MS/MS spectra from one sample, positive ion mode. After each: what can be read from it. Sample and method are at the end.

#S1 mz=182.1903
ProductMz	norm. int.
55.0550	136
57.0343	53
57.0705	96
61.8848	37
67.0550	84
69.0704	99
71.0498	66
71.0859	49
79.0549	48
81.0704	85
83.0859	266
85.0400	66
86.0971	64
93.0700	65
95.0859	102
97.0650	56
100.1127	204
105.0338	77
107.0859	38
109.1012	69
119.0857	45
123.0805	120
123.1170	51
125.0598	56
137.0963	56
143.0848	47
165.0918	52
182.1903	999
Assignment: Main product ions: 100.1127 C6H14N+, 95.0859 C7H11+, 83.0859 C6H11+, 69.0704 C5H9+, 57.0705 C4H9+, 55.0550 C4H7+. Ion formula C12H24N+; adduct and structure open. RT = 16.0 min

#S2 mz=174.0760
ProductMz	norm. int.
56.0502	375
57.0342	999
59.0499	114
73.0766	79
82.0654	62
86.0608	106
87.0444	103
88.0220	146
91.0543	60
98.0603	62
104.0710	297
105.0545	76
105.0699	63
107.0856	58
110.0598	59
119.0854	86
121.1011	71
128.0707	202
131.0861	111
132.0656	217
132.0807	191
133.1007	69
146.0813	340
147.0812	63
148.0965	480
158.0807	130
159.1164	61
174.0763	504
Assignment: Peaks explained: 57.0342 C3H5O+, 56.0502 C3H6N+. Ion formula C7H12NO4+; adduct and structure open. RT = 16.0 min.
Chance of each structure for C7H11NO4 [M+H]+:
2-(2-oxobutanoylamino)propanoic acid, CCC(=O)C(=O)NC(C)C(=O)O: 0.19
other: 0.81

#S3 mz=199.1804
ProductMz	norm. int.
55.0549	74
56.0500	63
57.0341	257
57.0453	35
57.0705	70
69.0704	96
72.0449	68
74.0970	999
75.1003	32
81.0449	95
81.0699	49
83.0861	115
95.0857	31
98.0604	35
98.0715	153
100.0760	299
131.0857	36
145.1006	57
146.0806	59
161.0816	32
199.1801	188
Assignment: Likely formula C11H22N2O ([M+H]+, ion C11H23N2O+). Likely class: Organic carbonic acids and derivatives. RT = 16.0 min.
Chance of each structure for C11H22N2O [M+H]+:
3-cyclohexyl-1,1-diethylurea, CCN(CC)C(=O)NC1CCCCC1: 0.29
other: 0.71

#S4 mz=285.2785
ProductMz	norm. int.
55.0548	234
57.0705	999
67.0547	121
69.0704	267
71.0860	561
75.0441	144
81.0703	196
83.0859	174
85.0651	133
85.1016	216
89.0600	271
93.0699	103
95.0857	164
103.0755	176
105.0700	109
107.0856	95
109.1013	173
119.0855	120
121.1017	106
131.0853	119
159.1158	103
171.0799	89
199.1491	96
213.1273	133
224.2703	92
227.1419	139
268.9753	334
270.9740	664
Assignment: Fragments: 71.0860 C5H11+, 57.0705 C4H9+. Likely formula C18H36O2 ([M+H]+, ion C18H37O2+). RT = 15.9 min

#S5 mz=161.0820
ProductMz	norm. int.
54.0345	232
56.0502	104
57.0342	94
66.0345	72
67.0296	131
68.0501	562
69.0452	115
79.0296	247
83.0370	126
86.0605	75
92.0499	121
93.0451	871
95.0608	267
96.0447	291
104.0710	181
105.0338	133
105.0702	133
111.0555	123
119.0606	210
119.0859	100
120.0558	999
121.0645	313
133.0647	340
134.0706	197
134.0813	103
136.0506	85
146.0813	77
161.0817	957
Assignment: Ion formula C8H9N4+; adduct and structure open. RT = 16.0 min

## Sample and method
Source given for the study: environmental samples
Acquired on: Q Exactive HF
Preparation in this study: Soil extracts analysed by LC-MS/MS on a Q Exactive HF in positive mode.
Method: positive mode LC-MS/MS, Q Exactive HF
Material: forest soil
Setting: forest
Study: Tuebingen Forest Soil Meta-Metabolome
Keywords: Soil, Meta-Metabolome
MassIVE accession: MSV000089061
